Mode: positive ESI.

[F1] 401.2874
s (over 30%): 401.2876 [precursor]. m (5 to 30%): 70.0655 [C4H8N+], 225.1714 [C11H21N4O+], 288.2029 [C12H26N5O3+], 112.0870 [C5H10N3+], 183.1493 [C10H19N2O+], 157.1087 [C6H13N4O+], 86.0966 [C5H12N+]. w (up to 5%): 271.1765 [C12H23N4O3+], 384.2606 [C18H34N5O4+ (loss of NH3)], 60.0562, 140.0820 [C6H10N3O+], 242.1972 [C11H24N5O+], 270.1925 [C12H24N5O2+], 175.1191 [C6H15N4O2+], 71.0495 [C4H7O+], 88.0760 [C4H10NO+], 115.0867 [C5H11N2O+].
Result: Ion formula C18H37N6O4+; adduct and structure open. Confidence 1.00. tR 1.6 min.

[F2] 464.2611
s (over 30%): 380.2188 [C19H30N3O5+ (loss of CH8O4)], 277.1913, 464.2609 [precursor], 164.1074 [C10H14NO+]. m (5 to 30%): 230.1392 [C11H20NO4+], 446.2510 [C20H36N3O8+ (loss of H2O)], 410.2291 [C20H32N3O6+ (loss of 3 H2O)], 267.1346, 86.0966 [C5H12N+], 212.1284 [C11H18NO3+], 305.1858 [C17H25N2O3+], 194.1178 [C11H16NO2+], 392.2178 [C20H30N3O5+ (loss of H8O4)], 307.2018 [C17H27N2O3+], 428.2394 [C20H34N3O7+ (loss of 2 H2O)], 289.1916 [C17H25N2O2+], 317.1864 [C18H25N2O3+], 199.1807 [C11H23N2O+].
Result: Ion C20H38N3O9+, likely [M+H]+ of C20H37N3O9; structure open. Confidence 0.98. tR 1.6 min.
Structure candidates for C20H37N3O9 [M+H]+, most likely first: CC(C)CC(NCC(=O)C(O)C(O)C(O)CO)C(=O)NC(CC(C)C)C(=O)NCC(=O)O (in silico), p=0.11 | not listed, p=0.89

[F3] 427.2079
s (over 30%): 343.1657 [C19H23N2O4+ (loss of CH8O4)], 391.1868 [C20H27N2O6+ (loss of 2 H2O)], 120.0809 [C8H10N+]. m (5 to 30%): 427.2089 [precursor], 409.1973 [C20H29N2O7+ (loss of H2O)], 198.0917 [C13H12NO+], 196.0970 [C10H14NO3+], 265.1548 [C14H21N2O3+], 171.0807 [C12H11O+], 373.1759 [C20H25N2O5+ (loss of 3 H2O)], 297.1597 [C18H21N2O2+], 264.1232 [C14H18NO4+]. w (up to 5%): 91.0544 [C7H7+], 246.1124 [C14H16NO3+], 228.1021 [C14H14NO2+], 150.0917 [C9H12NO+], 230.1176, 72.0812.
Result: Ion C20H31N2O8+, likely [M+H]+ of C20H30N2O8; structure open. Likely class: Carboxylic acids and derivatives. Confidence 0.99. tR 1.7 min.
Structure candidates for C20H30N2O8 [M+H]+, most likely first: CC(C)C(NC(=O)C(Cc1ccccc1)NCC(=O)C(O)C(O)C(O)CO)C(=O)O (in silico), p=0.13 | not listed, p=0.87

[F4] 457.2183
s (over 30%): 373.1763 [C20H25N2O5+ (loss of CH8O4)], 457.2186 [precursor], 136.0759 [C8H10NO+], 421.1975 [C21H29N2O7+ (loss of 2 H2O)], 439.2077 [C21H31N2O8+ (loss of H2O)]. m (5 to 30%): 210.1127 [C11H16NO3+], 403.1874 [C21H27N2O6+ (loss of 3 H2O)], 214.0865 [C13H12NO2+], 295.1649 [C15H23N2O4+], 187.0756 [C12H11O2+], 121.0649 [C8H9O+], 280.1183 [C14H18NO5+], 96.0445 [C5H6NO+], 107.0492 [C7H7O+], 138.0551 [C7H8NO2+], 86.0966 [C5H12N+], 164.1074 [C10H14NO+], 159.0808 [C11H11O+].
Result: Ion C21H33N2O9+, likely [M+H]+ of C21H32N2O9; structure open. Confidence 0.93. tR 1.7 min.

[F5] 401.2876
s (over 30%): 401.2876 [precursor]. m (5 to 30%): 70.0655 [C4H8N+], 225.1714 [C11H21N4O+], 288.2031 [C12H26N5O3+], 112.0870 [C5H10N3+], 157.1087 [C6H13N4O+], 86.0966 [C5H12N+], 183.1494 [C10H19N2O+], 60.0562. w (up to 5%): 384.2610 [C18H34N5O4+ (loss of NH3)], 271.1762 [C12H23N4O3+], 140.0819 [C6H10N3O+], 242.1976 [C11H24N5O+], 270.1918, 71.0495 [C4H7O+], 175.1191 [C6H15N4O2+], 115.0866 [C5H11N2O+], 88.0759 [C4H10NO+].
Result: Ion formula C18H37N6O4+; adduct and structure open. Confidence 1.00. tR 1.7 min.

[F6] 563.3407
s (over 30%): 563.3408 [precursor]. m (5 to 30%): 181.1339 [C10H17N2O+], 70.0655 [C4H8N+], 232.1179 [C10H18NO5+], 140.0820 [C6H10N3O+], 401.2881 [C18H37N6O4+], 112.0869 [C5H10N3+], 86.0966 [C5H12N+]. w (up to 5%): 209.1290 [C11H17N2O2+], 60.0562, 443.2970, 225.1718 [C11H21N4O+], 527.3173, 214.1082, 112.0758 [C6H10NO+], 153.1392 [C9H17N2+], 288.2032 [C12H26N5O3+], 450.2634.
Result: Ion C24H47N6O9+, likely [M+H]+ of C24H46N6O9; structure open. Confidence 0.83. tR 1.7 min.

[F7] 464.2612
s (over 30%): 380.2184 [C19H30N3O5+ (loss of CH8O4)], 464.2603 [precursor], 277.1909, 164.1072 [C10H14NO+]. m (5 to 30%): 446.2496 [C20H36N3O8+ (loss of H2O)], 230.1391 [C11H20NO4+], 267.1341, 410.2294 [C20H32N3O6+ (loss of 3 H2O)], 86.0966 [C5H12N+], 305.1858 [C17H25N2O3+], 194.1179 [C11H16NO2+], 212.1285 [C11H18NO3+], 392.2194 [C20H30N3O5+ (loss of H8O4)], 307.2020 [C17H27N2O3+], 317.1863 [C18H25N2O3+], 325.2127 [C17H29N2O4+], 199.1812 [C11H23N2O+], 141.1026 [C7H13N2O+].
Result: Ion C20H38N3O9+, likely [M+H]+ of C20H37N3O9; structure open. Confidence 0.98. tR 1.7 min.
Structure candidates for C20H37N3O9 [M+H]+, most likely first: CC(C)CC(NCC(=O)C(O)C(O)C(O)CO)C(=O)NC(CC(C)C)C(=O)NCC(=O)O (in silico), p=0.11 | not listed, p=0.89

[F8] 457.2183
s (over 30%): 373.1763 [C20H25N2O5+ (loss of CH8O4)], 136.0759 [C8H10NO+], 457.2193 [precursor], 421.1974 [C21H29N2O7+ (loss of 2 H2O)], 439.2079 [C21H31N2O8+ (loss of H2O)]. m (5 to 30%): 210.1127 [C11H16NO3+], 295.1652 [C15H23N2O4+], 403.1869 [C21H27N2O6+ (loss of 3 H2O)], 214.0865 [C13H12NO2+], 187.0755 [C12H11O2+], 121.0649 [C8H9O+], 280.1178 [C14H18NO5+], 107.0493 [C7H7O+], 96.0445 [C5H6NO+], 138.0552 [C7H8NO2+], 86.0966 [C5H12N+]. w (up to 5%): 164.1072 [C10H14NO+], 159.0807 [C11H11O+].
Result: Ion C21H33N2O9+, likely [M+H]+ of C21H32N2O9; structure open. Confidence 0.93. tR 1.7 min.

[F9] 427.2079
s (over 30%): 343.1658 [C19H23N2O4+ (loss of CH8O4)], 391.1868 [C20H27N2O6+ (loss of 2 H2O)], 427.2085 [precursor]. m (5 to 30%): 409.1975 [C20H29N2O7+ (loss of H2O)], 120.0809 [C8H10N+], 198.0911 [C13H12NO+], 150.0916 [C9H12NO+], 196.0970 [C10H14NO3+], 373.1764 [C20H25N2O5+ (loss of 3 H2O)], 72.0811 [C4H10N+], 265.1549 [C14H21N2O3+], 171.0807 [C12H11O+], 297.1597 [C18H21N2O2+], 244.0969, 264.1233 [C14H18NO4+]. w (up to 5%): 216.1234 [C10H18NO4+], 198.1119 [C10H16NO3+], 246.1124.
Result: Ion C20H31N2O8+, likely [M+H]+ of C20H30N2O8; structure open. Likely class: Carboxylic acids and derivatives. Confidence 0.99. tR 1.7 min.
Structure candidates for C20H30N2O8 [M+H]+, most likely first: CC(C)C(NC(=O)C(Cc1ccccc1)NCC(=O)C(O)C(O)C(O)CO)C(=O)O (in silico), p=0.13 | not listed, p=0.87

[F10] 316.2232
s (over 30%): 86.0967 [C5H12N+], 199.1807 [C11H23N2O+], 72.0811 [C4H10N+], 227.1762 [C12H23N2O2+ (loss of C3H7NO2)]. m (5 to 30%): 171.1495 [C9H19N2O+], 199.1442 [C10H19N2O2+], 70.0655 [C4H8N+]. w (up to 5%): 203.1393, 316.2251 [precursor], 116.0708.
Result: Ion C15H30N3O4+, likely [M+H]+ of C15H29N3O4; structure open. Confidence 0.98. tR 1.8 min.

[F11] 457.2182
s (over 30%): 373.1764 [C20H25N2O5+ (loss of CH8O4)], 457.2193 [precursor], 421.1978 [C21H29N2O7+ (loss of 2 H2O)], 136.0758 [C8H10NO+], 439.2081 [C21H31N2O8+ (loss of H2O)]. m (5 to 30%): 210.1128 [C11H16NO3+], 214.0865 [C13H12NO2+], 187.0756 [C12H11O2+], 403.1869 [C21H27N2O6+ (loss of 3 H2O)], 295.1649 [C15H23N2O4+], 121.0649 [C8H9O+], 96.0435, 280.1180 [C14H18NO5+], 107.0493 [C7H7O+], 86.0956 [C5H12N+]. w (up to 5%): 159.0807 [C11H11O+], 138.0553 [C7H8NO2+], 164.1071 [C10H14NO+].
Result: Ion C21H33N2O9+, likely [M+H]+ of C21H32N2O9; structure open. Confidence 0.93. tR 1.8 min.

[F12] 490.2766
s (over 30%): 490.2768 [precursor], 406.2345 [C21H32N3O5+ (loss of CH8O4)], 263.1755 [C15H23N2O2+], 230.1390 [C11H20NO4+], 291.1703, 311.1965 [C16H27N2O4+], 198.1128 [C10H16NO3+], 216.1235 [C10H18NO4+], 116.0707 [C5H10NO2+], 472.2657 [C22H38N3O8+ (loss of H2O)], 212.1284 [C11H18NO3+]. m (5 to 30%): 86.0965 [C5H12N+], 164.1071 [C10H14NO+], 339.1919 [C17H27N2O5+], 321.1805, 436.2451 [C22H34N3O6+ (loss of 3 H2O)], 293.1856 [C16H25N2O3+], 150.0917 [C9H12NO+].
Result: Ion C22H40N3O9+, likely [M+H]+ of C22H39N3O9; structure open. Likely class: Carboxylic acids and derivatives. Confidence 0.92. tR 1.9 min.

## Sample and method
Listed for the study as a whole: Phaeomoniella chlamydospora, Phaeoacremonium aleophilum, Eutypa lata
Instrument: Q Exactive
Material: fungal culture extract
Project: Fungal Siderophores
